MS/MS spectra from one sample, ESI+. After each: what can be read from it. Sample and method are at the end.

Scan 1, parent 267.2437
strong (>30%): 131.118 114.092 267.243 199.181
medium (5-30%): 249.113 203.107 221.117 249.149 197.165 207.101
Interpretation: Ion C16H31N2O+, likely [M+H]+ of C16H30N2O; structure open. It comes off at 295 s.
Peak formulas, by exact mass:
114.092: C6H12NO+
131.118: C6H15N2O+
197.165: C11H21N2O+ loss of C5H10
199.181: C11H23N2O+ loss of C5H8
267.243: C16H31N2O+ (precursor)

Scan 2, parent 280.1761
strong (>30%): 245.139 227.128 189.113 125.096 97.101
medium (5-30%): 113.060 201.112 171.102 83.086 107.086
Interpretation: Ion C12H26NO6+, likely [M+NH4]+ of C12H22O6; structure open. It comes off at 301 s.
Peak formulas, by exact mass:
83.086: C6H11+
97.101: C7H13+
107.086: C8H11+
113.060: C6H9O2+
125.096: C8H13O+
171.102: C9H15O3+
189.113: C9H17O4+ loss of C3H9NO2
201.112: C10H17O4+ loss of C2H9NO2
227.128: C12H19O4+ loss of 2 H2O + NH3
245.139: C12H21O5+ loss of H2O + NH3

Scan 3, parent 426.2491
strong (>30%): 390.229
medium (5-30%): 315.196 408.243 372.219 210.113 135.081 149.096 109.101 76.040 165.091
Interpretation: Ion formula C22H36NO7+; adduct and structure open. It comes off at 314 s.
Peak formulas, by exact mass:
76.040: C2H6NO2+
109.101: C8H13+
135.081: C9H11O+
149.096: C10H13O+
165.091: C10H13O2+
210.113: C11H16NO3+
315.196: C20H27O3+
372.219: C22H30NO4+ loss of 3 H2O
390.229: C22H32NO5+ loss of 2 H2O

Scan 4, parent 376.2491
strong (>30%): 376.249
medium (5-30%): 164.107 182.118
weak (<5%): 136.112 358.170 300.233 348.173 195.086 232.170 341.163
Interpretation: Ion C22H34NO4+, likely [M+H]+ of C22H33NO4; structure open. It comes off at 325 s.
Peak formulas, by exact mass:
136.112: C9H14N+
164.107: C10H14NO+
182.118: C10H16NO2+
232.170: C15H22NO+
300.233: C20H30NO+ loss of C2H4O3
376.249: C22H34NO4+ (precursor)

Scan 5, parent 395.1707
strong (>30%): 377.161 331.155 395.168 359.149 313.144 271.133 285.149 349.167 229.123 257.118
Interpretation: Unassigned. It comes off at 328 s.

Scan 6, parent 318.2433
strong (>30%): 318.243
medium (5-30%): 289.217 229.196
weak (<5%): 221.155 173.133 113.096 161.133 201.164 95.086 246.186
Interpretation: Ion formula C20H32NO2+; adduct and structure open. It comes off at 329 s.
Peak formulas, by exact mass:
95.086: C7H11+
113.096: C7H13O+
161.133: C12H17+
173.133: C13H17+
201.164: C15H21+
221.155: C14H21O2+ loss of C6H11N
229.196: C17H25+ loss of C3H7NO2
246.186: C16H24NO+ loss of C4H8O
289.217: C19H29O2+ loss of CH3N
318.243: C20H32NO2+ (precursor)

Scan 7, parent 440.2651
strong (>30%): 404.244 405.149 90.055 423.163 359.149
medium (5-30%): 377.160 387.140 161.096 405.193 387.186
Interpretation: Ion formula C23H38NO7+; adduct and structure open. It comes off at 339 s.
Peak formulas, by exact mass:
90.055: C3H8NO2+
161.096: C11H13O+
404.244: C23H34NO5+ loss of 2 H2O

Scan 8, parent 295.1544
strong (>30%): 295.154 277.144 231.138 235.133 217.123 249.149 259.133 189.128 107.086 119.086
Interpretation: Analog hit: parthenolide | C=C1C(=O)OC2C1CCC(C)=CCCC1(C)OC21 | [M+H]+ | delta +46.0055 | +CH2O2. (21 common, 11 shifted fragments) So [M+H]+ of C16H22O5. The scaffold is a hypothesis. It comes off at 361 s.
Peak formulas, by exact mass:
107.086: C8H11+
119.086: C9H11+
189.128: C13H17O+
217.123: C14H17O2+ loss of C2H6O3
231.138: C15H19O2+ loss of CH2O2 + H2O
235.133: C14H19O3+ loss of C2H4O2
249.149: C15H21O3+ loss of CH2O2
259.133: C16H19O3+ loss of 2 H2O
277.144: C16H21O4+ loss of H2O
295.154: C16H23O5+ (precursor)

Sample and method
Source given for the study: environmental samples
Acquired on: Q Exactive
Study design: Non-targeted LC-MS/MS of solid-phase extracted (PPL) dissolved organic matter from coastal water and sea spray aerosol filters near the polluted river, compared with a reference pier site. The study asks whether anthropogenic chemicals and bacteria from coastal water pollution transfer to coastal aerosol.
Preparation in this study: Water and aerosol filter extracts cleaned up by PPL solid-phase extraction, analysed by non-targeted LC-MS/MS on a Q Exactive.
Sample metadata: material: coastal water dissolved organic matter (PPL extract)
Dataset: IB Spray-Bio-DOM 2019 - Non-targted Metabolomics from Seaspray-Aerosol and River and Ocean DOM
